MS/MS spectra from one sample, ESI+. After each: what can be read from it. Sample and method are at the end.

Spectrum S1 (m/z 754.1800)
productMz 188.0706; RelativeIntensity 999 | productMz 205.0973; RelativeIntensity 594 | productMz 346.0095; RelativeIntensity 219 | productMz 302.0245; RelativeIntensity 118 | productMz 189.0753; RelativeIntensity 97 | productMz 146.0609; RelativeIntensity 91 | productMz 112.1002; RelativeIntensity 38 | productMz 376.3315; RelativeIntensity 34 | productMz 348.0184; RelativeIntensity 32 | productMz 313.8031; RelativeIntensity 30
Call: Formula only (level 4): C24H41N3O20P2, [M+H]+. Observed at 45 s.
Fragment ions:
205.0973 C11H13N2O2+

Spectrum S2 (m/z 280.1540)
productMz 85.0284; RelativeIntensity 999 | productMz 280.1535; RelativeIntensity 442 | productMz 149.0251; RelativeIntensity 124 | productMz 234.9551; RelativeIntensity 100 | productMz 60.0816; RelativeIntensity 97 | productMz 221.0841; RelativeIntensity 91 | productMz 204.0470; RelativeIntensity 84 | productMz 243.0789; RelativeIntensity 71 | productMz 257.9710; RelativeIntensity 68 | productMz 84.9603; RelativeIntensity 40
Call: Composition C15H22NO4+; not identified further. Observed at 99 s.
Fragment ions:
60.0816 C3H10N+
85.0284 C4H5O2+
280.1535 C15H22NO4+ precursor

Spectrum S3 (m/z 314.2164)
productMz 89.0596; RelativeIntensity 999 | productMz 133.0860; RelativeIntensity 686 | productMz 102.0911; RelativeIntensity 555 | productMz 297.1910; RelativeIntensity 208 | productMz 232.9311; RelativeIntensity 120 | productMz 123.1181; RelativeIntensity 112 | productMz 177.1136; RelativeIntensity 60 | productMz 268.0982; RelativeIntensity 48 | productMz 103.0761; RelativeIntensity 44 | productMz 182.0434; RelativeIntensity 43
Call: Composition C13H32NO7+; not identified further. Likely class: Organooxygen compounds. Observed at 110 s.
Fragment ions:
89.0596 C4H9O2+
103.0761 C5H11O2+
133.0860 C6H13O3+
297.1910 C13H29O7+ (NH3 lost)

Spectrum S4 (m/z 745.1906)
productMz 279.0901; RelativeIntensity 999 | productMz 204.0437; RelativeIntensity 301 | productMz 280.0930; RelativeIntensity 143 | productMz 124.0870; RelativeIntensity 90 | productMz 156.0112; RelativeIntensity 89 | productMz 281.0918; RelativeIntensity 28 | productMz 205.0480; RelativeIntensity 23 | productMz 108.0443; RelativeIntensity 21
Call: Precursor ion composition C22H41N4O22S+; no structure assigned. Observed at 115 s.
Fragment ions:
124.0870 C6H10N3+
156.0112 C6H6NO2S+

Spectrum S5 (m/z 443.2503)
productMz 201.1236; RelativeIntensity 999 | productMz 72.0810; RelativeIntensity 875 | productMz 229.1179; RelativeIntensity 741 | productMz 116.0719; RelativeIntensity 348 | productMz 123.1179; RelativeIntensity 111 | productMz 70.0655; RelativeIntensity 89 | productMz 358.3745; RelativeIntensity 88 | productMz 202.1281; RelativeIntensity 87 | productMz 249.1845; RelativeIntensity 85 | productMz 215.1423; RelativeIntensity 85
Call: C20H35N4O7+; most likely C20H34N4O7 as [M+H]+. No structure assigned. Observed at 130 s.
Possible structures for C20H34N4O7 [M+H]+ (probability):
CC(C)CC(NC(=O)C(N)CC(=O)O)C(=O)NC(C(=O)N1CCCC1C(=O)O)C(C)C (in silico) (0.06)
CCC(C)C(NC(=O)C(N)CC(=O)O)C(=O)NC(C(=O)N1CCCC1C(=O)O)C(C)C (in silico) (0.04)
other (0.90)
Fragment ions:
70.0655 C4H8N+
72.0810 C4H10N+
201.1236 C9H17N2O3+
215.1423 C15H19O+
229.1179 C10H17N2O4+
249.1845 C16H25O2+

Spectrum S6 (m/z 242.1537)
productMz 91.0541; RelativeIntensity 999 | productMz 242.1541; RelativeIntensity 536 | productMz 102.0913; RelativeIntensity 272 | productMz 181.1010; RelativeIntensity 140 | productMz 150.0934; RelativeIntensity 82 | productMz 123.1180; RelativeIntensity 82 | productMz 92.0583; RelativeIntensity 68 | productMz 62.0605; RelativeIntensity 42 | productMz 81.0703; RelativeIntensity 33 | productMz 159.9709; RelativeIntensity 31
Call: Composition C16H20NO+; not identified further. Likely class: Benzene and substituted derivatives. Observed at 137 s.
Fragment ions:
62.0605 C2H8NO+
91.0541 C7H7+
102.0913 C5H12NO+
181.1010 C14H13+ (C2H7NO lost)
242.1541 C16H20NO+ precursor

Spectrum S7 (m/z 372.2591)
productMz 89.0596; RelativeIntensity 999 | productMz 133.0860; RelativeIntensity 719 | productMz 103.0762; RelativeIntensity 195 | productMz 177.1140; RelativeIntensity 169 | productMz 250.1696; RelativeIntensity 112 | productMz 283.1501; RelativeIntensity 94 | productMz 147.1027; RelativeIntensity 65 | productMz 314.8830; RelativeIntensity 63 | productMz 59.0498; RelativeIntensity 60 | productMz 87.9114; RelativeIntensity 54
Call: C16H38NO8+; most likely C16H34O8 as [M+NH4]+. No structure assigned. Observed at 138 s.
Possible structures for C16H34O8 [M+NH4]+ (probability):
COCCOCCOCCOCCOCCOCCOCCOC (0.08)
CC(O)COC(C)COCCOCCOCCOCCOCCO (in silico) (0.06)
OCCCOCCOCCOCCOCCOCCOCCCO (0.04)
other (0.82)
Fragment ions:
59.0498 C3H7O+
89.0596 C4H9O2+
103.0762 C5H11O2+
133.0860 C6H13O3+
177.1140 C11H15NO+•

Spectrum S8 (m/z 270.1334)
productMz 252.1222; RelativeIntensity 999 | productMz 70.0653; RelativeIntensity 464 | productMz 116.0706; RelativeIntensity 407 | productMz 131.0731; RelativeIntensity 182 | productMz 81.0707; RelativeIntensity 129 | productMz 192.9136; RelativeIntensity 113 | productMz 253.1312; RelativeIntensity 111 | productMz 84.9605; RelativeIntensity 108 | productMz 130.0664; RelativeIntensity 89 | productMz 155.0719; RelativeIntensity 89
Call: C13H20NO5+; most likely C13H19NO5 as [M+H]+. No structure assigned. Observed at 153 s.
Possible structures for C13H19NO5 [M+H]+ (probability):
O=C(O)C1CCCCC1C(=O)N1CCCC1C(=O)O (in silico) (0.18)
other (0.82)
Fragment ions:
70.0653 C4H8N+
81.0707 C6H9+
116.0706 C5H10NO2+
131.0731 C9H9N+•
252.1222 C13H18NO4+ (H2O lost)
253.1312 C13H19NO4+•

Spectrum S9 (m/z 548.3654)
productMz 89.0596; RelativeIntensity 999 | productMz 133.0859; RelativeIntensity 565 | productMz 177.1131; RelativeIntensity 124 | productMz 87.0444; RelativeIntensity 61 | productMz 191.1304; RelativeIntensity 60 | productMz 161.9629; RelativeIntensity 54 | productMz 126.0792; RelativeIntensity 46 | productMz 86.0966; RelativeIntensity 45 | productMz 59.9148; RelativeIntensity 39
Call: C24H54NO12+; most likely C24H50O12 as [M+NH4]+. No structure assigned. Likely class: Organooxygen compounds. Observed at 161 s.
Possible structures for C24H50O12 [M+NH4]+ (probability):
CCOCCOCCOCCOCCOCCOCCOCCOCCOCCOCCOCCO (in silico) (0.13)
other (0.87)
Fragment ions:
87.0444 C4H7O2+
89.0596 C4H9O2+
133.0859 C6H13O3+
177.1131 C8H17O4+

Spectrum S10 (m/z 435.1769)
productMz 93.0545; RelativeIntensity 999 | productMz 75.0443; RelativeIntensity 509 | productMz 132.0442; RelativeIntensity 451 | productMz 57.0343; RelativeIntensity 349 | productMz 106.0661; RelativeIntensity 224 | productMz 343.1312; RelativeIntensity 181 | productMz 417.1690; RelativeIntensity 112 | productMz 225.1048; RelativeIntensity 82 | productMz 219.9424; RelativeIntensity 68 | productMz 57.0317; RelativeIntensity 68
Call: C21H27N2O8+; most likely C21H26N2O8 as [M+H]+. No structure assigned. Observed at 166 s.
Possible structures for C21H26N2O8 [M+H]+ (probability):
O=C(Nc1ccc(Cc2ccc(NC(=O)OCC(O)CO)cc2)cc1)OCC(O)CO (in silico) (0.22)
O=C(Nc1ccc(Cc2ccc(NC(=O)OC(CO)CO)cc2)cc1)OC(CO)CO (0.08)
other (0.70)
Fragment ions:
57.0343 C3H5O+
75.0443 C3H7O2+
93.0545 C3H9O3+
106.0661 C7H8N+
132.0442 C8H6NO+

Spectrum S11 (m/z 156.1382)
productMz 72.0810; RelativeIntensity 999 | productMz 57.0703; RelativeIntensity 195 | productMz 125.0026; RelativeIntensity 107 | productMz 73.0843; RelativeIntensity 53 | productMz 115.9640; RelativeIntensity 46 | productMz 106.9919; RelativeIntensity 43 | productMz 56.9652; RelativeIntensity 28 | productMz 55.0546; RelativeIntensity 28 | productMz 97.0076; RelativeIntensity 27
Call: Composition C9H18NO+; not identified further. Observed at 169 s.
Fragment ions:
57.0703 C4H9+ (C5H9NO lost)
72.0810 C4H10N+ (C5H8O lost)

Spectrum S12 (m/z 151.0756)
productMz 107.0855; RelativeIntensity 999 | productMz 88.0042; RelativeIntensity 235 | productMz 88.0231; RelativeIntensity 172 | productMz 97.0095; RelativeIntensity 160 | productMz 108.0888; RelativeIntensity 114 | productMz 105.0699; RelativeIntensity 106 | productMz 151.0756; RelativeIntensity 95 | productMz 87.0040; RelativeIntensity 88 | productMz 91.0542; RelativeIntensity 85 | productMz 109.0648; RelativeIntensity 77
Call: C9H11O2+; most likely C9H10O2 as [M+H]+. No structure assigned. Likely class: Benzene and substituted derivatives. Observed at 210 s.
Possible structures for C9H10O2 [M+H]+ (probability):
3,4-Dimethylbenzoic acid, Cc1ccc(C(=O)O)cc1C (0.21)
2,3-dimethylbenzoic acid, Cc1cccc(C(=O)O)c1C (0.08)
3,5-dimethylbenzoic acid, Cc1cc(C)cc(C(=O)O)c1 (0.08)
2,4-dimethylbenzoic acid, Cc1ccc(C(=O)O)c(C)c1 (0.05)
other (0.58)
Fragment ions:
91.0542 C7H7+ (C2H4O2 lost)
105.0699 C8H9+ (CH2O2 lost)
107.0855 C8H11+ (CO2 lost)
109.0648 C7H9O+ (C2H2O lost)
151.0756 C9H11O2+ precursor

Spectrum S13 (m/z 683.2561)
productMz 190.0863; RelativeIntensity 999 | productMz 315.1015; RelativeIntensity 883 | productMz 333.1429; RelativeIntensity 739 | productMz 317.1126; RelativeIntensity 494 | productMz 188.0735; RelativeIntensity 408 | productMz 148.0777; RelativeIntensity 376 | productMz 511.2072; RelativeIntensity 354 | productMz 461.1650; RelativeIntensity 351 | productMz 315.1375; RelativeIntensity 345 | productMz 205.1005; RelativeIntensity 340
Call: Unknown. Observed at 215 s.

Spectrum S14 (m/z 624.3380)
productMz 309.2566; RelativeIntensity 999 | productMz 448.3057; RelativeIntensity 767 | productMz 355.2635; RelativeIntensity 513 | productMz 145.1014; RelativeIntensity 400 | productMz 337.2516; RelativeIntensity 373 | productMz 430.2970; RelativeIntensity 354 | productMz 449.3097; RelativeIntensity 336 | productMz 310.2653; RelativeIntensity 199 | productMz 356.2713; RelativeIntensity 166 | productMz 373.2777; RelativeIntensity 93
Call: C32H50NO11+; most likely C32H49NO11 as [M+H]+. No structure assigned. Observed at 215 s.
Fragment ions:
145.1014 C11H13+
309.2566 C23H33+
310.2653 C23H34+•
337.2516 C24H33O+
355.2635 C24H35O2+
356.2713 C24H36O2+•
430.2970 C26H40NO4+
448.3057 C26H42NO5+

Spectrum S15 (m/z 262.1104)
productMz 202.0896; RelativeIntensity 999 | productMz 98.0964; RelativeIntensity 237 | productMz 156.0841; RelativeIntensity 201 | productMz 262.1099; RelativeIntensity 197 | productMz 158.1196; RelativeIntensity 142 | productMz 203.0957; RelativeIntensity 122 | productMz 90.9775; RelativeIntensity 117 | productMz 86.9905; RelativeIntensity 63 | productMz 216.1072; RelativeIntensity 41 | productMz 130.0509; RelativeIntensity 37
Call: C11H20NO4S+; most likely C11H19NO4S as [M+H]+. No structure assigned. Observed at 227 s.
Fragment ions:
86.9905 C3H3OS+
98.0964 C6H12N+
156.0841 C8H14NS+
202.0896 C9H16NO2S+ (C2H4O2 lost)
262.1099 C11H20NO4S+ precursor

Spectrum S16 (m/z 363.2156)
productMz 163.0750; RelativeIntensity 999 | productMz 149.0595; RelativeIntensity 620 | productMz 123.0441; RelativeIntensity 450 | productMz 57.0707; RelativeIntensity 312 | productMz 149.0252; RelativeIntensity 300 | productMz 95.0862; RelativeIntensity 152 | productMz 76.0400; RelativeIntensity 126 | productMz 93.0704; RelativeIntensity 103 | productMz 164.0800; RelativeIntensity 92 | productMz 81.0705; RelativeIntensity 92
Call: Composition C21H31O5+; not identified further. Observed at 232 s.
Fragment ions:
57.0707 C4H9+
81.0705 C6H9+
93.0704 C7H9+
95.0862 C7H11+
123.0441 C7H7O2+
149.0595 C9H9O2+
163.0750 C10H11O2+

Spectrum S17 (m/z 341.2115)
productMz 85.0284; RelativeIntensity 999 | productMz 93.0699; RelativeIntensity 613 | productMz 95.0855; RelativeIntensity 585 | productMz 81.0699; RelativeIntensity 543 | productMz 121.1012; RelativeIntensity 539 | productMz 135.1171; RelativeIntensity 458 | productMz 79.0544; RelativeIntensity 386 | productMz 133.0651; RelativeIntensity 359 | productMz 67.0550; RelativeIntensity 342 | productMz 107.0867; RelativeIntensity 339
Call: Composition C22H29O3+; not identified further. Observed at 237 s.
Fragment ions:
67.0550 C5H7+
79.0544 C6H7+
81.0699 C6H9+
85.0284 C4H5O2+
93.0699 C7H9+
95.0855 C7H11+
121.1012 C9H13+
133.0651 C9H9O+
135.1171 C10H15+

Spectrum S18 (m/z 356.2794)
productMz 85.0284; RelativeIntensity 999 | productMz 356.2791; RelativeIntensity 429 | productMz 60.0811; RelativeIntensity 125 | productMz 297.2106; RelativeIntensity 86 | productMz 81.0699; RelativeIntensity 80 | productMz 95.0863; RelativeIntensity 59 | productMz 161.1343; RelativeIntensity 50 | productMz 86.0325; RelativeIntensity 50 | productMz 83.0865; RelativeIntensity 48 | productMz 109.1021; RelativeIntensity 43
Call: C20H38NO4+; most likely C20H37NO4 as [M+H]+. No structure assigned. Observed at 264 s.
Fragment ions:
60.0811 C3H10N+
81.0699 C6H9+
83.0865 C6H11+
85.0284 C4H5O2+
95.0863 C7H11+
109.1021 C8H13+
356.2791 C20H38NO4+ precursor

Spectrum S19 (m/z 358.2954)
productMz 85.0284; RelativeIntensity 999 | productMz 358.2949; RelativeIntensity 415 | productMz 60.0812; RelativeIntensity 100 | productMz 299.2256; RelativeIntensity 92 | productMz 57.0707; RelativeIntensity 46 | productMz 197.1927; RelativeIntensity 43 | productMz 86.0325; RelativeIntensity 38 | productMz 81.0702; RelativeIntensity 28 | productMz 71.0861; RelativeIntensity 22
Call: Composition C20H40NO4+; not identified further. Likely class: Fatty Acyls. Observed at 275 s.
Fragment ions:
57.0707 C4H9+
60.0812 C3H10N+
85.0284 C4H5O2+
358.2949 C20H40NO4+ precursor

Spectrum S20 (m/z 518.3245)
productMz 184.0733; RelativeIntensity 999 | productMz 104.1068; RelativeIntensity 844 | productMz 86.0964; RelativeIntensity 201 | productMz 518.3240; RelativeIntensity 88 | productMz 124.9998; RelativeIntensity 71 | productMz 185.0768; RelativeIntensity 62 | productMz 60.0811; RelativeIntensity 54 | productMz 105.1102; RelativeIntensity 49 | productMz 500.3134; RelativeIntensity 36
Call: LPC 18:3, C26H48NO7P, [M+H]+; lysophosphatidylcholine by its class-specific fragments. Observed at 293 s.
Fragment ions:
60.0811 C3H10N+
86.0964 C5H12N+
104.1068 C5H14NO+
124.9998 C2H6O4P+
184.0733 C5H15NO4P+
518.3240 C26H49NO7P+ precursor

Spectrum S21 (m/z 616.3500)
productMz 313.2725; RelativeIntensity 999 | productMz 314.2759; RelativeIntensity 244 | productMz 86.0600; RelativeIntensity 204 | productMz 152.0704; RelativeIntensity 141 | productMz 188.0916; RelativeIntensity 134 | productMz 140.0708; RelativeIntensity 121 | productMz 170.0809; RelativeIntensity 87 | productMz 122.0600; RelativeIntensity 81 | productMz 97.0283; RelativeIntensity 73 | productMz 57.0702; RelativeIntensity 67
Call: C27H55NO12P+; most likely C27H54NO12P as [M+H]+. No structure assigned. Likely class: Glycerophospholipids. Observed at 300 s.
Fragment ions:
57.0702 C4H9+
86.0600 C4H8NO+
97.0283 C5H5O2+
122.0600 C7H8NO+
140.0708 C7H10NO2+
152.0704 C8H10NO2+
170.0809 C8H12NO3+
188.0916 C8H14NO4+
313.2725 C19H37O3+

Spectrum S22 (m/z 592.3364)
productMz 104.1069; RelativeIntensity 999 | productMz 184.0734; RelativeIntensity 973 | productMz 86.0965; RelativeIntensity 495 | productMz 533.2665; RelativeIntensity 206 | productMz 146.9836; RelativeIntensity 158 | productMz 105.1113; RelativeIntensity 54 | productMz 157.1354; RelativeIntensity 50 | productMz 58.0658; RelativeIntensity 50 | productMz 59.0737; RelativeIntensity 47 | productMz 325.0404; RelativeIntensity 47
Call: Composition C30H52NNaO7P+; not identified further. Observed at 306 s.
Fragment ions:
58.0658 C3H8N+
86.0965 C5H12N+
104.1069 C5H14NO+
146.9836 C4H4O4P+
533.2665 C27H43NaO7P+ (C3H9N lost)

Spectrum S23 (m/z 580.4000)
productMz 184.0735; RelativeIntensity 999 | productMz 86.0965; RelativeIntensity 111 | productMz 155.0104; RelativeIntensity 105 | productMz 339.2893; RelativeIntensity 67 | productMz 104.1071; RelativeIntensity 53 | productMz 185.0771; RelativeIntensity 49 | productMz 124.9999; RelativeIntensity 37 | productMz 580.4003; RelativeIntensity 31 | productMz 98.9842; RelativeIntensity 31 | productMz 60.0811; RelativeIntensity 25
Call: Composition C29H59NO8P+; not identified further. Observed at 319 s.
Fragment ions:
86.0965 C5H12N+
104.1071 C5H14NO+
155.0104 C3H8O5P+
184.0735 C5H15NO4P+
339.2893 C21H39O3+
580.4003 C29H59NO8P+ precursor

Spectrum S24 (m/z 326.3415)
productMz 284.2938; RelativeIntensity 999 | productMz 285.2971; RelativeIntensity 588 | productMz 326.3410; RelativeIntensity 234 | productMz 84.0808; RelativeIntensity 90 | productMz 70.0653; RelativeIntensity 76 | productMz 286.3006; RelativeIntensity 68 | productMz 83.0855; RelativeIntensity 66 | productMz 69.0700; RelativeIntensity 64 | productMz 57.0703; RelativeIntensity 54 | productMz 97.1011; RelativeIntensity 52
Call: Composition C21H44NO+; not identified further. Observed at 356 s.
Fragment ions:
57.0703 C4H9+
69.0700 C5H9+
70.0653 C4H8N+
83.0855 C6H11+
84.0808 C5H10N+
97.1011 C7H13+
284.2938 C18H38NO+ (C3H6 lost)
326.3410 C21H44NO+ precursor

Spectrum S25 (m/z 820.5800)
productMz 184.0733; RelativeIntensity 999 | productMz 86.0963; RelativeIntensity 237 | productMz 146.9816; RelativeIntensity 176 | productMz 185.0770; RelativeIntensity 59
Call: C47H83NO8P+; most likely C47H82NO8P as [M+H]+. No structure assigned. Likely class: Glycerophospholipids. Observed at 360 s.
Fragment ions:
86.0963 C5H12N+
184.0733 C5H15NO4P+

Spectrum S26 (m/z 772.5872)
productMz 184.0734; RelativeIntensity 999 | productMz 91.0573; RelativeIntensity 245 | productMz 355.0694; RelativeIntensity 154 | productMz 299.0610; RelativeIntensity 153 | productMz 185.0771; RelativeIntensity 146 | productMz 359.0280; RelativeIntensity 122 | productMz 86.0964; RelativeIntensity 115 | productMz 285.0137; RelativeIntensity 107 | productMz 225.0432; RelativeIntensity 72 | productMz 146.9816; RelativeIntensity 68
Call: Tentative composition C43H83NO8P+. Observed at 368 s.
Fragment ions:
86.0964 C5H12N+
184.0734 C5H15NO4P+

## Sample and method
Organism or sample type: Homo sapiens
MS platform: Q Exactive
Preparation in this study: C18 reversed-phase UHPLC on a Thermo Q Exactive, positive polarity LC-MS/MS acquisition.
Method: C18 RP-UHPLC, positive mode, Q Exactive
Material: blood plasma
Project: ONR HumanStudy
